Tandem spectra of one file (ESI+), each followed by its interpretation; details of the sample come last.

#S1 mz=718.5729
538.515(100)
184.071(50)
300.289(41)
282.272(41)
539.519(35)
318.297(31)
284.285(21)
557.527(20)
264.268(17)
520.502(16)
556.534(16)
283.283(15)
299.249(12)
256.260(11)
ether phosphatidylcholine; PC O-32:1; C40H80NO7P; [M+H]+. Retention time: 562 s.
Peaks:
- 264.268 C18H34N+
- 300.289 C18H38NO2+
- 318.297 C18H40NO3+
- 557.527 C38H69O2+

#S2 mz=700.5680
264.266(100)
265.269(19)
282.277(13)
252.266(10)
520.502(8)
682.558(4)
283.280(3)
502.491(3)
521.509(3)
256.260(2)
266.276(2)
Head-group and chain ions give hexosylceramide: HexCer 18:1;O2/16:0, C40H77NO8, [M+H]+. Retention time: 580 s.
Peaks:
- 252.266 C17H34N+
- 264.266 C18H34N+
- 282.277 C18H36NO+

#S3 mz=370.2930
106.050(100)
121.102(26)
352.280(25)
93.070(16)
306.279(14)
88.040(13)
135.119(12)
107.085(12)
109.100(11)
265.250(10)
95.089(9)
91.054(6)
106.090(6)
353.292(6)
Ion formula C21H40NO4+; adduct and structure open. Class: Carboxylic acids and derivatives. Retention time: 436 s.
Peaks:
- 88.040 C3H6NO2+
- 91.054 C7H7+
- 93.070 C7H9+
- 106.050 C3H8NO3+
- 107.085 C8H11+
- 109.100 C8H13+
- 121.102 C9H13+
- 265.250 C18H33O+
- 306.279 C20H36NO+

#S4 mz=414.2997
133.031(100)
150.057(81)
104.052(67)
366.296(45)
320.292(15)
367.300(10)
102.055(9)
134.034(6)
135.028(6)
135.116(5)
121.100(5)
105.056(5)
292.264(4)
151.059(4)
C23H43NO3S, seen as [M+H]+: FA 18:1 amide of methionine. Double-bond position and branching are not determined. Retention time: 483 s.
Peaks:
- 102.055 C4H8NO2+
- 104.052 C4H10NS+
- 121.100 C9H13+
- 133.031 C5H9O2S+
- 135.116 C10H15+
- 150.057 C5H12NO2S+
- 292.264 C19H34NO+
- 320.292 C21H38NO+
- 366.296 C22H40NO3+

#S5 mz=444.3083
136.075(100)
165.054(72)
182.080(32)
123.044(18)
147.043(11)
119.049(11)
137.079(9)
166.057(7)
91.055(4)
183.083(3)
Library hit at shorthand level: FA 18:2 amide of tyrosine | C27H41NO4 | [M+H]+. Belongs to N-acyl amide. Retention time: 434 s.
Peaks:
- 91.055 C7H7+
- 119.049 C8H7O+
- 123.044 C7H7O2+
- 136.075 C8H10NO+
- 147.043 C9H7O2+
- 165.054 C9H9O3+
- 182.080 C9H12NO3+

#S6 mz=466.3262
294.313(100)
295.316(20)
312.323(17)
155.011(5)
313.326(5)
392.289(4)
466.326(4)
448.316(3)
Likely formula C23H48NO6P ([M+H]+, ion C23H49NO6P+). Class: Glycerophospholipids. Retention time: 440 s.
Candidates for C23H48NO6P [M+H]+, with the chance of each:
- CCCCCCCCC=CCCCCCCCCNCCOP(=O)(O)OCC(O)CO (in silico) (9%)
- not listed (91%)
Peaks:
- 294.313 C20H40N+
- 312.323 C20H42NO+
- 392.289 C20H43NO4P+
- 466.326 C23H49NO6P+ (precursor)

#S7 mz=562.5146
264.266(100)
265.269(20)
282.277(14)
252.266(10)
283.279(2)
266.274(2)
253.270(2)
Cer 18:1;O2/18:2, C36H67NO3, [M+H]+; ceramide by its class-specific fragments. Retention time: 606 s.
Peaks:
- 252.266 C17H34N+
- 264.266 C18H34N+
- 282.277 C18H36NO+

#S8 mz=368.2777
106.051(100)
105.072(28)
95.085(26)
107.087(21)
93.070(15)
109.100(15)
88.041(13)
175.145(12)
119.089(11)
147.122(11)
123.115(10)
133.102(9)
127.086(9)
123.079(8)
Ion formula C21H38NO4+; adduct and structure open. Class: Carboxylic acids and derivatives. Retention time: 413 s.
Peaks:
- 88.041 C3H6NO2+
- 93.070 C7H9+
- 95.085 C7H11+
- 106.051 C3H8NO3+
- 109.100 C8H13+
- 123.079 C8H11O+
- 123.115 C9H15+
- 133.102 C10H13+

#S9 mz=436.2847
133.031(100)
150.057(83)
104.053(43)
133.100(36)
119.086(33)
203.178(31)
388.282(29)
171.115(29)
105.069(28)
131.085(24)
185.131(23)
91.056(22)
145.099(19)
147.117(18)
Likely formula C25H41NO3S ([M+H]+, ion C25H42NO3S+). Class: Carboxylic acids and derivatives. Retention time: 458 s.
Peaks:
- 91.056 C7H7+
- 104.053 C4H10NS+
- 105.069 C8H9+
- 119.086 C9H11+
- 131.085 C10H11+
- 133.031 C5H9O2S+
- 133.100 C10H13+
- 145.099 C11H13+
- 147.117 C11H15+
- 150.057 C5H12NO2S+
- 171.115 C13H15+
- 185.131 C14H17+
- 203.178 C15H23+
- 388.282 C24H38NO3+

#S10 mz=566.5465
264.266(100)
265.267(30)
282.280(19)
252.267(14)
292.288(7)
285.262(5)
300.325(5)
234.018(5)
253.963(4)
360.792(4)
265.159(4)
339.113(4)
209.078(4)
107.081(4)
Level 3: Cer 18:1;O2/18:0 | C36H71NO3 | [M+H]+. Retention time: 668 s.
Peaks:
- 252.267 C17H34N+
- 264.266 C18H34N+
- 282.280 C18H36NO+
- 300.325 C19H42NO+

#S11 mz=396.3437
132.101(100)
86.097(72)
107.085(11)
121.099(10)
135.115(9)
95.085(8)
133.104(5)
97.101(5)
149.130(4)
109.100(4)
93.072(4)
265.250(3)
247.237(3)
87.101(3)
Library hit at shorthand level: FA 18:1 amide of leucine | C24H45NO3 | [M+H]+. Retention time: 499 s.
Peaks:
- 86.097 C5H12N+
- 95.085 C7H11+
- 97.101 C7H13+
- 107.085 C8H11+
- 109.100 C8H13+
- 132.101 C6H14NO2+
- 135.115 C10H15+
- 265.250 C18H33O+

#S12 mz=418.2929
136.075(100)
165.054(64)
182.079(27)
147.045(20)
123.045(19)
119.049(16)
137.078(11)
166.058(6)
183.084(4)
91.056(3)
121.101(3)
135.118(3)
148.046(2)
Likely formula C25H39NO4 ([M+H]+, ion C25H40NO4+). Class: Carboxylic acids and derivatives. Retention time: 423 s.
Peaks:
- 119.049 C8H7O+
- 123.045 C7H7O2+
- 136.075 C8H10NO+
- 147.045 C9H7O2+
- 165.054 C9H9O3+
- 182.079 C9H12NO3+

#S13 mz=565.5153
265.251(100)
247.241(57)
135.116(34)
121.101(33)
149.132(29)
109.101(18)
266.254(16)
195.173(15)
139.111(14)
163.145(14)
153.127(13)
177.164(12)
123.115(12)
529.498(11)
Ion formula C36H69O4+; adduct and structure open. Retention time: 502 s.
Peaks:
- 109.101 C8H13+
- 121.101 C9H13+
- 123.115 C9H15+
- 135.116 C10H15+
- 139.111 C9H15O+
- 149.132 C11H17+
- 153.127 C10H17O+
- 177.164 C13H21+
- 195.173 C13H23O+
- 247.241 C18H31+
- 265.251 C18H33O+
- 529.498 C36H65O2+

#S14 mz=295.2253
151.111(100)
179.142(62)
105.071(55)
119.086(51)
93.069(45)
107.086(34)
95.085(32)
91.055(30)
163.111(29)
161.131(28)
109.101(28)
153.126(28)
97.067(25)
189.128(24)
Ion formula C18H31O3+; adduct and structure open. Retention time: 398 s.
Peaks:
- 91.055 C7H7+
- 93.069 C7H9+
- 95.085 C7H11+
- 105.071 C8H9+
- 107.086 C8H11+
- 109.101 C8H13+
- 119.086 C9H11+
- 151.111 C10H15O+
- 153.126 C10H17O+
- 161.131 C12H17+
- 163.111 C11H15O+
- 179.142 C12H19O+

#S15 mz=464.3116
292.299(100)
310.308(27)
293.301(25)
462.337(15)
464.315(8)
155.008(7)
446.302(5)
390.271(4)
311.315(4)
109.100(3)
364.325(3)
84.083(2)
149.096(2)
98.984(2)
Likely formula C23H46NO6P ([M+H]+, ion C23H47NO6P+). Class: Glycerophospholipids. Retention time: 406 s.
Candidates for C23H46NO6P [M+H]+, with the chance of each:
- CCCCCC=CCC=CCCCCCCCCNCCOP(=O)(O)OCC(O)CO (in silico) (14%)
- not listed (86%)
Peaks:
- 292.299 C20H38N+
- 310.308 C20H40NO+
- 446.302 C23H45NO5P+
- 464.315 C23H47NO6P+ (precursor)

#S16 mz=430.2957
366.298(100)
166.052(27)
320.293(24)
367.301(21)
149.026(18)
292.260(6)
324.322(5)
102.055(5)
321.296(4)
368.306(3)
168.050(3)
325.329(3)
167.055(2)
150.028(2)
Likely formula C23H43NO4S ([M+H]+, ion C23H44NO4S+). Class: Carboxylic acids and derivatives. Retention time: 426 s.
Peaks:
- 102.055 C4H8NO2+
- 149.026 C5H9O3S+
- 166.052 C5H12NO3S+
- 292.260 C19H34NO+
- 320.293 C21H38NO+
- 366.298 C22H40NO3+

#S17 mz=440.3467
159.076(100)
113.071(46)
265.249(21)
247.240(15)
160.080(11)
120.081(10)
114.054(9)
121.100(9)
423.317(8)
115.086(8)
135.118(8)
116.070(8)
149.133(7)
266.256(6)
C24H45N3O4, [M+H]+: FA 18:1 amide of citrulline or an isomer (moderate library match). Compound class: N-acyl amide. Retention time: 416 s.
Peaks:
- 113.071 C5H9N2O+
- 114.054 C5H8NO2+
- 115.086 C5H11N2O+
- 116.070 C5H10NO2+
- 121.100 C9H13+
- 149.133 C11H17+
- 159.076 C6H11N2O3+
- 265.249 C18H33O+
- 423.317 C24H43N2O4+

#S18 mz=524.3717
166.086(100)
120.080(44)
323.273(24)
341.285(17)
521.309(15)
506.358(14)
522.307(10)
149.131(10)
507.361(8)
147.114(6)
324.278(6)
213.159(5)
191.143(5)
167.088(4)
C33H49NO4, [M+H]+: c1ccccc1CC(NC(=O)CCC(C)C1CCC2C3CCC4CC(O)CCC4(C)C3CCC12C)C(=O)O or an isomer (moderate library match). Retention time: 421 s.
Peaks:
- 120.080 C8H10N+
- 149.131 C11H17+
- 166.086 C9H12NO2+
- 191.143 C13H19O+
- 323.273 C24H35+
- 341.285 C24H37O+
- 506.358 C33H48NO3+

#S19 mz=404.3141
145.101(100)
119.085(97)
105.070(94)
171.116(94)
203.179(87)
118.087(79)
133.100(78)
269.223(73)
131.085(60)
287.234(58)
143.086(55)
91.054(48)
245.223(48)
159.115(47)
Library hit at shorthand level: FA 20:4 amide of valine | C25H41NO3 | [M+H]+. Retention time: 461 s.
Peaks:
- 91.054 C7H7+
- 105.070 C8H9+
- 118.087 C5H12NO2+
- 119.085 C9H11+
- 131.085 C10H11+
- 133.100 C10H13+
- 143.086 C11H11+
- 145.101 C11H13+
- 159.115 C12H15+
- 171.116 C13H15+
- 203.179 C15H23+
- 269.223 C20H29+
- 287.234 C20H31O+

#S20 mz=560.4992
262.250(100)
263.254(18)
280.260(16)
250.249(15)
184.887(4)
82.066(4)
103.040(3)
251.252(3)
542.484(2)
Likely formula C36H65NO3 ([M+H]+, ion C36H66NO3+). Class: Sphingolipids. Retention time: 584 s.
Peaks:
- 262.250 C18H32N+
- 280.260 C18H34NO+

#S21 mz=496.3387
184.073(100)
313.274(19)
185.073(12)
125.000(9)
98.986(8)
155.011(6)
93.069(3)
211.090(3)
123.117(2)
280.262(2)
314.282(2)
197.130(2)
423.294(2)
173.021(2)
Ion formula C24H51NO7P+; adduct and structure open. Retention time: 387 s.
Peaks:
- 125.000 C2H6O4P+
- 184.073 C5H15NO4P+
- 313.274 C19H37O3+

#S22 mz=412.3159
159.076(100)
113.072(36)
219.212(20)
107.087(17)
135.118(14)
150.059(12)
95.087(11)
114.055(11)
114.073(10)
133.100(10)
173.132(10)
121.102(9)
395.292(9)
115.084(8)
Likely formula C22H41N3O4 ([M+H]+, ion C22H42N3O4+). Class: Carboxylic acids and derivatives. Retention time: 383 s.
Peaks:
- 95.087 C7H11+
- 107.087 C8H11+
- 113.072 C5H9N2O+
- 114.055 C5H8NO2+
- 121.102 C9H13+
- 133.100 C10H13+
- 159.076 C6H11N2O3+
- 173.132 C13H17+
- 219.212 C16H27+
- 395.292 C22H39N2O4+

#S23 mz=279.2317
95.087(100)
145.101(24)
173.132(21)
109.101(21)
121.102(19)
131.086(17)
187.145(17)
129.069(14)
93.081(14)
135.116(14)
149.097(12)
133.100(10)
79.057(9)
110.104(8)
Ion formula C18H31O2+; adduct and structure open. Retention time: 388 s.
Peaks:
- 95.087 C7H11+
- 109.101 C8H13+
- 121.102 C9H13+
- 129.069 C10H9+
- 131.086 C10H11+
- 133.100 C10H13+
- 135.116 C10H15+
- 145.101 C11H13+
- 149.097 C10H13O+

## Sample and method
Source: Mus musculus
Acquired on: impact
Sample metadata: method: C18 RP-UHPLC, Bruker Maxis Impact, positive ESI; health: healthy; material: caecum tissue; extract: methanol-water (1:1)
Dataset: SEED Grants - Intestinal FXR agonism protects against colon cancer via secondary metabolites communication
Keywords: SEED Grants, Mouse, GNPS, Metabolomics
